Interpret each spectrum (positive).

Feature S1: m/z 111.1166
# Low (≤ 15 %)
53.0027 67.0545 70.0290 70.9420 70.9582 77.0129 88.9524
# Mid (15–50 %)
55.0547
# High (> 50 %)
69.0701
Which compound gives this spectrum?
The ion is C8H15+. Retention time: 4.3 min.
Annotated peaks: 69.0701 = C5H9+; 55.0547 = C4H7+

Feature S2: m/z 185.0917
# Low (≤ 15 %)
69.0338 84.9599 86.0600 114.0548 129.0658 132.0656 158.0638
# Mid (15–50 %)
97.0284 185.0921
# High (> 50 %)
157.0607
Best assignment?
The ion is C8H13N2O3+. Retention time: 4.4 min.
Annotated peaks: 185.0921 = precursor; 157.0607 = C6H9N2O3+; 132.0656 = C5H10NO3+; 129.0658 = C5H9N2O2+; 114.0548 = C5H8NO2+; 97.0284 = C5H5O2+; 86.0600 = C4H8NO+; 69.0338 = C4H5O+

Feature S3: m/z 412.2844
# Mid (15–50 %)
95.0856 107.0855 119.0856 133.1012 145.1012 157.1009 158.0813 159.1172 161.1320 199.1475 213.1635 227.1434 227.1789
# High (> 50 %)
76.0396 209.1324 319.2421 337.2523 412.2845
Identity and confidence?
The ion is C26H38NO3+. Class: Steroids and steroid derivatives. Retention time: 4.5 min.
Annotated peaks: 412.2845 = precursor; 337.2523 = C24H33O+; 319.2421 = C24H31+; 227.1789 = C17H23+; 227.1434 = C16H19O+; 213.1635 = C16H21+; 209.1324 = C16H17+; 199.1475 = C15H19+; 161.1320 = C12H17+; 159.1172 = C12H15+; 158.0813 = C7H12NO3+; 157.1009 = C12H13+; 145.1012 = C11H13+; 133.1012 = C10H13+; 119.0856 = C9H11+; 107.0855 = C8H11+; 95.0856 = C7H11+; 76.0396 = C2H6NO2+

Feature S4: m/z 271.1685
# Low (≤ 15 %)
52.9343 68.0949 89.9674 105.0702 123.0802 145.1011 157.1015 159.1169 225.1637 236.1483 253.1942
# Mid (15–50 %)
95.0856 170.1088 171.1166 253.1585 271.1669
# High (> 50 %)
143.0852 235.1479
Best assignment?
The ion is C18H23O2+. Retention time: 4.6 min.
Annotated peaks: 271.1669 = precursor; 253.1585 = C18H21O+; 235.1479 = C18H19+; 225.1637 = C17H21+; 171.1166 = C13H15+; 170.1088 = C13H14+•; 159.1169 = C12H15+; 157.1015 = C12H13+; 145.1011 = C11H13+; 143.0852 = C11H11+; 123.0802 = C8H11O+; 105.0702 = C8H9+; 95.0856 = C7H11+

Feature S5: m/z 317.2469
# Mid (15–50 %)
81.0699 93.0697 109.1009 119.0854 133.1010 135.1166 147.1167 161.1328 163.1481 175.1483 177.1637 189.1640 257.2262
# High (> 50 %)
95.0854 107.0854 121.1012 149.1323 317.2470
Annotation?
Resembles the [M+H-H2O]+ spectrum of Lithocholic acid (CC(CCC(=O)O)C1CCC2C3CCC4CC(O)CCC4(C)C3CCC12C, m/z 359.2945); the precursor differs by -C3H6. Ion formula C21H33O2+. The scaffold is a hypothesis. Retention time: 4.9 min.
Annotated peaks: 317.2470 = precursor; 189.1640 = C14H21+; 177.1637 = C13H21+; 175.1483 = C13H19+; 163.1481 = C12H19+; 161.1328 = C12H17+; 149.1323 = C11H17+; 147.1167 = C11H15+; 135.1166 = C10H15+; 133.1010 = C10H13+; 121.1012 = C9H13+; 119.0854 = C9H11+; 109.1009 = C8H13+; 107.0854 = C8H11+; 95.0854 = C7H11+; 93.0697 = C7H9+; 81.0699 = C6H9+

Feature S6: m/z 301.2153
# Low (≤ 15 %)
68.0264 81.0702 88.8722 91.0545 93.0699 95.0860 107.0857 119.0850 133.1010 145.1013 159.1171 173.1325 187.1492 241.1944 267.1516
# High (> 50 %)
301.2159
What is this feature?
The ion is C20H29O2+. Retention time: 5.2 min.
Annotated peaks: 301.2159 = precursor; 241.1944 = C18H25+; 173.1325 = C13H17+; 159.1171 = C12H15+; 145.1013 = C11H13+; 133.1010 = C10H13+; 119.0850 = C9H11+; 107.0857 = C8H11+; 95.0860 = C7H11+; 93.0699 = C7H9+; 91.0545 = C7H7+; 81.0702 = C6H9+

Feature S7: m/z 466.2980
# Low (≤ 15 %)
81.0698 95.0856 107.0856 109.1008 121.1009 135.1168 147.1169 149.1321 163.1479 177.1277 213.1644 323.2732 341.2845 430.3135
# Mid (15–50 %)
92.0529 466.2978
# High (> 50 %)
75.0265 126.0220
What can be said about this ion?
[M+H-H2O]+ of C26H45NO5S: Taurolithocholic acid, CC(CCC(=O)NCCS(=O)(=O)O)C1CCC2C3CCC4CC(O)CCC4(C)C3CCC12C, or an isomer much like it. Class: Steroids and steroid derivatives. Retention time: 5.2 min.
Annotated peaks: 466.2978 = precursor; 341.2845 = C24H37O+; 323.2732 = C24H35+; 213.1644 = C16H21+; 177.1277 = C12H17O+; 163.1479 = C12H19+; 149.1321 = C11H17+; 147.1169 = C11H15+; 135.1168 = C10H15+; 126.0220 = C2H8NO3S+; 121.1009 = C9H13+; 109.1008 = C8H13+; 107.0856 = C8H11+; 95.0856 = C7H11+; 92.0529 = C3H10NS+; 81.0698 = C6H9+; 75.0265 = C3H7S+
Chance of each structure for C26H45NO5S [M+H-H2O]+: Taurolithocholic acid, CC(CCC(=O)NCCS(=O)(=O)O)C1CCC2C3CCC4CC(O)CCC4(C)C3CCC12C, p=0.39; CC(CCC(=O)NCCS(=O)(=O)O)C1CCC2C3CCC4CC(O)CCC4(C)C3CC(C)C12, p=0.03; not listed, p=0.58

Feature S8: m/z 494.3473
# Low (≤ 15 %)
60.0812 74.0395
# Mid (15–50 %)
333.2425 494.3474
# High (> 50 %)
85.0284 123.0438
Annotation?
Fragments are those of a acylcarnitine. Mass fits CAR 21:4;O2, C28H47NO6, as [M+H]+. Retention time: 5.4 min.
Annotated peaks: 494.3474 = precursor; 333.2425 = C21H33O3+; 123.0438 = C7H7O2+; 85.0284 = C4H5O2+; 60.0812 = C3H10N+

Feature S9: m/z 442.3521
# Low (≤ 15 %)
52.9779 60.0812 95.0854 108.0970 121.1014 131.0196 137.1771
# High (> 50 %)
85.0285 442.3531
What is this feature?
acylcarnitine; CAR 18:1;O; C25H47NO5; [M+H]+. Retention time: 5.4 min.
Annotated peaks: 442.3531 = precursor; 121.1014 = C9H13+; 95.0854 = C7H11+; 85.0285 = C4H5O2+; 60.0812 = C3H10N+

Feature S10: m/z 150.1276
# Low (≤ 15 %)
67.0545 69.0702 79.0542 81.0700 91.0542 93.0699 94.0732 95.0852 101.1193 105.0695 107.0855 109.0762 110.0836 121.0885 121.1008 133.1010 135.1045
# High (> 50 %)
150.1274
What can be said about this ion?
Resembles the [M+H]+ spectrum of rimantadine (CC(N)C12CC3CC(CC(C3)C1)C2, m/z 180.1747); the precursor differs by -C2H6. So [M+H]+ of C10H15N. Treat the relationship as a lead only. Retention time: 5.7 min.
Annotated peaks: 150.1274 = precursor; 133.1010 = C10H13+; 121.1008 = C9H13+; 107.0855 = C8H11+; 105.0695 = C8H9+; 95.0852 = C7H11+; 93.0699 = C7H9+; 91.0542 = C7H7+; 81.0700 = C6H9+; 79.0542 = C6H7+; 69.0702 = C5H9+; 67.0545 = C5H7+

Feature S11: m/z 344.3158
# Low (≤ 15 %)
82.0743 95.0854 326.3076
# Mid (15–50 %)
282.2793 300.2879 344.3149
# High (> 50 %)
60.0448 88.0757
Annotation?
The ion is C20H42NO3+. Retention time: 6.3 min.
Annotated peaks: 344.3149 = precursor; 282.2793 = C18H36NO+; 88.0757 = C4H10NO+; 60.0448 = C2H6NO+
Chance of each structure for C20H41NO3 [M+H]+: 4-(hydroxymethyl)-2-methyl-6-tetradecyl-1,3-oxazinan-5-ol, CCCCCCCCCCCCCCC1OC(C)NC(CO)C1O, p=0.39; not listed, p=0.61

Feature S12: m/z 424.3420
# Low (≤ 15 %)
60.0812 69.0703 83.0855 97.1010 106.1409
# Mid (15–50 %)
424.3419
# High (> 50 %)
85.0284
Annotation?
The ion is C25H46NO4+. Class: Fatty Acyls. Retention time: 6.6 min.
Annotated peaks: 424.3419 = precursor; 85.0284 = C4H5O2+; 69.0703 = C5H9+; 60.0812 = C3H10N+

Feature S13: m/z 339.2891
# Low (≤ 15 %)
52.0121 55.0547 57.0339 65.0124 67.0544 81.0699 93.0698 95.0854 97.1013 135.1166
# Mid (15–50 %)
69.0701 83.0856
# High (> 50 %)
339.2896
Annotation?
The ion is C21H39O3+. Retention time: 6.7 min.
Annotated peaks: 339.2896 = precursor; 135.1166 = C10H15+; 97.1013 = C7H13+; 95.0854 = C7H11+; 93.0698 = C7H9+; 83.0856 = C6H11+; 81.0699 = C6H9+; 69.0701 = C5H9+; 67.0544 = C5H7+; 57.0339 = C3H5O+; 55.0547 = C4H7+

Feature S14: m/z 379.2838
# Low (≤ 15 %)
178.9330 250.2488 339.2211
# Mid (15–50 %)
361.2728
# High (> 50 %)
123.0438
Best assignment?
The ion is C23H39O4+. Retention time: 6.9 min.
Annotated peaks: 361.2728 = C23H37O3+; 123.0438 = C7H7O2+

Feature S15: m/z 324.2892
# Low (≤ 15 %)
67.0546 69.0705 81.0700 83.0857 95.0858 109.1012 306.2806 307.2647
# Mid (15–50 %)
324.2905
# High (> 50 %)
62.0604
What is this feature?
Lipid NAE 18:2 (C20H37NO2, [M+H]+); chains and positions are not fixed. Retention time: 7.0 min.
Annotated peaks: 324.2905 = precursor; 95.0858 = C7H11+; 81.0700 = C6H9+; 62.0604 = C2H8NO+

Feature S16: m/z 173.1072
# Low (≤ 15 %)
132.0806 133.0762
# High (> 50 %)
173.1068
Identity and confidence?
The ion is C11H13N2+. Retention time: 11.8 min.
Annotated peaks: 173.1068 = precursor; 133.0762 = C8H9N2+; 132.0806 = C9H10N+

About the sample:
Species: Rattus
Acquired on: Q Exactive
Study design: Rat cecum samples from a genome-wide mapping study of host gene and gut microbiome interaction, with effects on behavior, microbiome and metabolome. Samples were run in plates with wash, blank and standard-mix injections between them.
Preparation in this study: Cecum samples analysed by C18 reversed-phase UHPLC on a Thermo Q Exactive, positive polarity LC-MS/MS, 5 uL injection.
Material: cecum
Method: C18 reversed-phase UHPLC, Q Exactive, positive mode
Title: SEED - Rat Cecum
Accession: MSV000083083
